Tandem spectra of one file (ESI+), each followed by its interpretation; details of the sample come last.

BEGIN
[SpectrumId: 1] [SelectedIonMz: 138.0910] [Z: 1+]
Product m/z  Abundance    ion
138.0912     100          precursor
121.0880     45           C8H11N+•
120.0812     7            C8H10N+ (loss of H2O)
110.0971     6            C7H12N+ (loss of CO)
106.0638     6
96.0818      6
95.0701      8
94.0646      11           C6H8N+ (loss of C2H4O)
79.0537      6            C6H7+ (loss of C2H5NO)
42.0346      6            C2H4N+ (loss of C6H8O)
END
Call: Ion formula C8H12NO+; adduct and structure open. Estimated probability 1.00. Retention time: 146.6 min.
Possible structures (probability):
  2,4,6-Trimethylpyridine 1-oxide, Cc1cc(C)[n+]([O-])c(C)c1 as [M+H]+ (0.08)
  1-hydroxy-2,3,6-trimethylpyridin-1-ium, Cc1ccc(C)[n+](O)c1C as [M]+ (0.06)
  not listed (0.86)

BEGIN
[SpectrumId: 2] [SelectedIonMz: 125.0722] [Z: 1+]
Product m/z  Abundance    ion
110.0845     14
107.0578     27
98.0270      7
84.0437      84           C4H6NO+ (loss of C2H3N)
83.0757      11
82.0527      14
67.0156      10
43.0179      47           C2H3O+ (loss of C4H6N2)
42.0341      100          C2H4N+ (loss of C4H5NO)
41.0391      9            C3H5+ (loss of C3H4N2O)
END
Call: Ion formula C6H9N2O+; adduct and structure open. Estimated probability 0.92. Retention time: 146.7 min.

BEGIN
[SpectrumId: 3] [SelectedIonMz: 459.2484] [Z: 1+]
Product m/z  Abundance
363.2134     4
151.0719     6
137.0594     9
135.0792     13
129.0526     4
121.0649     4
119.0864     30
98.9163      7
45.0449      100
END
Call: Unassigned. Retention time: 146.7 min.

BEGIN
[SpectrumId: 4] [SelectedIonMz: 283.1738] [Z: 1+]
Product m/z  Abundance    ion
237.1990     4
183.0984     6
177.0872     15
133.0836     11
111.0788     4
89.0599      78           C4H9O2+
69.0706      7            C5H9+
45.0344      100          C2H5O+
43.0177      5            C2H3O+
END
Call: Hexaethylene glycol, OCCOCCOCCOCCOCCOCCO; C12H26O7, [M+H]+. No standard was run. Class: Organooxygen compounds. Estimated probability 0.95. Retention time: 146.9 min.
Possible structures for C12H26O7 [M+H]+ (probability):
  Hexaethylene glycol, OCCOCCOCCOCCOCCOCCO (0.95)
  not listed (0.05)

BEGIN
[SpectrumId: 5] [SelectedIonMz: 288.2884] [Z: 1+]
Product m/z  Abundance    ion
288.2888     100          precursor
123.0833     13
116.0704     12
106.0862     26           C4H12NO2+
102.0894     10
88.0754      16           C4H10NO+
57.0342      8            C3H5O+
45.0445      9
45.0343      13           C2H5O+
43.0177      8            C2H3O+
END
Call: Ion formula C17H38NO2+; adduct and structure open. Estimated probability 0.93. Retention time: 147.0 min.
Possible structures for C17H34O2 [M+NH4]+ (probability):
  FA 17:0, CCCCCCCCCCCCCCCCC(=O)O (0.30)
  Methyl hexadecanoate, CCCCCCCCCCCCCCCC(=O)OC (0.14)
  not listed (0.56)

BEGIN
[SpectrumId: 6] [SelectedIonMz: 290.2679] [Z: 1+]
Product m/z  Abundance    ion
290.2695     57           precursor
242.2472     100          C15H32NO+ (loss of CH4O2)
176.1381     18
122.0789     23
87.0627      19
83.0867      17
74.0580      13
58.0660      15           C3H8N+
57.0706      21           C4H9+
56.0490      46           C3H6N+
END
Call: Ion formula C16H36NO3+; adduct and structure open. Estimated probability 0.97. Retention time: 147.0 min.
Possible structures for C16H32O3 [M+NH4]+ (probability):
  16-hydroxypalmitic acid, O=C(O)CCCCCCCCCCCCCCCO (0.07)
  hydroxyhexadecanoate, CCCCCCCCCCCCCCC(O)C(=O)O (0.06)
  not listed (0.87)

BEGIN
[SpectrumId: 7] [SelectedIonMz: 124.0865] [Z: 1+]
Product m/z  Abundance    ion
124.0868     100          precursor
107.0709     2
107.0581     3
83.0606      46           C4H7N2+ (loss of C2H3N)
79.0534      2
42.0344      52           C2H4N+ (loss of C4H6N2)
END
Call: Ion formula C6H10N3+; adduct and structure open. Estimated probability 1.00. Retention time: 147.0 min.

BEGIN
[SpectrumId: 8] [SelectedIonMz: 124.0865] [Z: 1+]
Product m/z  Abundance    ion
124.0862     100          precursor
107.0593     9            C6H7N2+ (loss of NH3)
83.0610      61           C4H7N2+ (loss of C2H3N)
82.0714      3
79.0558      5
66.0418      4
66.0339      5            C4H4N+ (loss of C2H6N2)
42.0344      41           C2H4N+ (loss of C4H6N2)
END
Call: Ion formula C6H10N3+; adduct and structure open. Estimated probability 1.00. Retention time: 147.0 min.

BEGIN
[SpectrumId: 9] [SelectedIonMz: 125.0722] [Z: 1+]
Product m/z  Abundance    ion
125.0710     9            precursor
108.0621     8
107.0584     6
84.0624      24
84.0443      100          C4H6NO+ (loss of C2H3N)
83.0599      7            C4H7N2+ (loss of C2H2O)
55.0553      7
44.0143      13
43.0383      8
42.0339      38           C2H4N+ (loss of C4H5NO)
END
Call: Ion formula C6H9N2O+; adduct and structure open. Estimated probability 0.91. Retention time: 147.3 min.

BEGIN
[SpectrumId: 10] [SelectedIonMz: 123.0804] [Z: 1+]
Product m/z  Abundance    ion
123.0807     100          precursor
91.0726      2
91.0537      17           C7H7+ (loss of CH4O)
82.0739      3
81.0692      17           C6H9+ (loss of C2H2O)
79.0544      11           C6H7+ (loss of C2H4O)
77.0389      19           C6H5+ (loss of C2H6O)
67.0546      17           C5H7+ (loss of C3H4O)
66.0475      16
43.0183      38           C2H3O+ (loss of C6H8)
END
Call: Ion formula C8H11O+; adduct and structure open. Estimated probability 0.96. Retention time: 147.4 min.

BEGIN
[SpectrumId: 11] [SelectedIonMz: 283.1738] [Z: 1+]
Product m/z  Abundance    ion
187.1447     4
177.1085     8
177.0882     22
133.0854     28           C6H13O3+
89.0596      76           C4H9O2+
87.0408      5
45.0339      100          C2H5O+
42.0338      4
END
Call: Hexaethylene glycol, OCCOCCOCCOCCOCCOCCO; C12H26O7, [M+H]+. No standard was run. Class: Organooxygen compounds. Estimated probability 0.96. Retention time: 147.5 min.
Possible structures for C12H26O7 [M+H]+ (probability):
  Hexaethylene glycol, OCCOCCOCCOCCOCCOCCO (0.96)
  not listed (0.04)

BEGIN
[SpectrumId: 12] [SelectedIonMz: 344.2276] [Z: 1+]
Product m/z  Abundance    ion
227.2090     12
208.0958     8
177.1111     14           C8H17O4+
133.0858     30           C6H13O3+
119.0844     14           C9H11+
90.0627      12
89.0597      100          C4H9O2+
58.0640      13
45.0448      32
45.0336      64           C2H5O+
END
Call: heptaethylene glycol, OCCOCCOCCOCCOCCOCCOCCO; C14H30O8, [M+NH4]+. No standard was run. Class: Organooxygen compounds. Estimated probability 0.94. Retention time: 147.5 min.
Possible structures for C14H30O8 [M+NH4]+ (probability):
  heptaethylene glycol, OCCOCCOCCOCCOCCOCCOCCO (0.94)
  not listed (0.06)

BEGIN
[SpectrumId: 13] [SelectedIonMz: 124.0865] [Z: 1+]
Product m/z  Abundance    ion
124.0868     100          precursor
107.0606     17           C6H7N2+ (loss of NH3)
83.0605      26           C4H7N2+ (loss of C2H3N)
80.0490      6            C5H6N+ (loss of CH4N2)
77.0349      4
66.0343      12           C4H4N+ (loss of C2H6N2)
55.0560      6
42.0582      3
42.0346      93           C2H4N+ (loss of C4H6N2)
END
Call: Ion formula C6H10N3+; adduct and structure open. Estimated probability 1.00. Retention time: 147.6 min.

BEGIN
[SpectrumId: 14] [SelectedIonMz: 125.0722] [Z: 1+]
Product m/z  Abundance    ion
125.0728     24
107.0825     9
84.0641      37
84.0449      94           C4H6NO+ (loss of C2H3N)
80.0491      8            C5H6N+ (loss of CH3NO)
66.0337      16           C4H4N+ (loss of C2H5NO)
57.0687      7
55.0178      23           C3H3O+ (loss of C3H6N2)
42.0344      100          C2H4N+ (loss of C4H5NO)
41.0385      15           C3H5+ (loss of C3H4N2O)
END
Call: Ion formula C6H9N2O+; adduct and structure open. Estimated probability 0.91. Retention time: 147.6 min.

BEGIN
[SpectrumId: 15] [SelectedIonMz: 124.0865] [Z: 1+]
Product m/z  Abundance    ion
124.0865     100          precursor
107.0597     12           C6H7N2+ (loss of NH3)
83.0610      62           C4H7N2+ (loss of C2H3N)
66.0345      7            C4H4N+ (loss of C2H6N2)
43.0184      7
42.0343      65           C2H4N+ (loss of C4H6N2)
END
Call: Ion formula C6H10N3+; adduct and structure open. Estimated probability 1.00. Retention time: 147.6 min.

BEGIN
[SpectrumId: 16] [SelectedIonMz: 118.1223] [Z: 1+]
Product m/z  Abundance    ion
118.1240     13
100.1122     29           C6H14N+ (loss of H2O)
74.0967      22           C4H12N+ (loss of C2H4O)
72.0814      72           C4H10N+ (loss of C2H6O)
62.9286      4
59.0732      85
58.0656      100          C3H8N+ (loss of C3H8O)
46.0649      11           C2H8N+ (loss of C4H8O)
45.0340      24           C2H5O+ (loss of C4H11N)
44.0503      65           C2H6N+ (loss of C4H10O)
END
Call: Formula C6H15NO, ion [M+H]+. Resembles N,N-Diethylethanolamine (CCN(CC)CCO) but not peak for peak; possibly an isomer. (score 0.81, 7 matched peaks). Retention time: 147.6 min.

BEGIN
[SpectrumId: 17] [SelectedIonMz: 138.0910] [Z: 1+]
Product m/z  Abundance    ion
138.0911     100          precursor
121.0880     49           C8H11N+•
96.0815      13           C6H10N+ (loss of C2H2O)
94.0639      4
93.0690      4            C7H9+ (loss of CH3NO)
82.0663      6
69.0685      3
67.0537      3            C5H7+ (loss of C3H5NO)
43.0176      6            C2H3O+ (loss of C6H9N)
41.0390      4            C3H5+ (loss of C5H7NO)
END
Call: Ion formula C8H12NO+; adduct and structure open. Estimated probability 0.99. Retention time: 147.7 min.
Possible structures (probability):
  2,4,6-Trimethylpyridine 1-oxide, Cc1cc(C)[n+]([O-])c(C)c1 as [M+H]+ (0.17)
  1-hydroxy-3,4,5-trimethylpyridin-1-ium, Cc1c[n+](O)cc(C)c1C as [M]+ (0.09)
  1-hydroxy-2,3,4-trimethylpyridin-1-ium, Cc1cc[n+](O)c(C)c1C as [M]+ (0.09)
  1-hydroxy-2,3,6-trimethylpyridin-1-ium, Cc1ccc(C)[n+](O)c1C as [M]+ (0.08)
  2,4,5-trimethyl-1-oxidopyridin-1-ium, Cc1cc(C)[n+]([O-])cc1C as [M+H]+ (0.04)
  not listed (0.53)

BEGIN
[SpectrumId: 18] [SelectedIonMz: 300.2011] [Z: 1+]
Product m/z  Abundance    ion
284.1776     5
210.1826     6
177.1078     7
176.0824     6
166.1246     6
133.0851     20           C6H13O3+
89.0599      100          C4H9O2+
73.0658      4
45.0340      88           C2H5O+
43.0536      5            C3H7+
END
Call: Hexaethylene glycol, OCCOCCOCCOCCOCCOCCO; C12H26O7, [M+NH4]+. No standard was run. Estimated probability 0.90. Retention time: 147.8 min.
Possible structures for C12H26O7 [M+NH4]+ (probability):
  Hexaethylene glycol, OCCOCCOCCOCCOCCOCCO (0.90)
  not listed (0.10)

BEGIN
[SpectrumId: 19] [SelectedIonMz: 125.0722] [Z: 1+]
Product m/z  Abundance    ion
108.1177     3
108.0813     14
107.0576     7
84.0646      17
84.0445      88           C4H6NO+ (loss of C2H3N)
79.0549      4
67.0176      13           C4H3O+ (loss of C2H6N2)
42.0343      100          C2H4N+ (loss of C4H5NO)
END
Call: Ion formula C6H9N2O+; adduct and structure open. Estimated probability 0.91. Retention time: 147.9 min.

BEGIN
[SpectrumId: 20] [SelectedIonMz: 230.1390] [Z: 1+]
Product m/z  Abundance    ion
230.1392     100          precursor
189.1119     12           C10H13N4+ (loss of C2H3N)
172.0854     4
149.0802     22
148.0863     13           C8H10N3+ (loss of C4H6N2)
125.0960     4
124.0866     45           C6H10N3+
82.0647      7            C5H8N+
66.0338      5            C4H4N+
62.0602      5
END
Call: Ion formula C12H16N5+; adduct and structure open. Estimated probability 1.00. Retention time: 148.0 min.

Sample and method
Sample origin: Homo sapiens
Instrument: 6545 Q-TOF LC/MS
Title: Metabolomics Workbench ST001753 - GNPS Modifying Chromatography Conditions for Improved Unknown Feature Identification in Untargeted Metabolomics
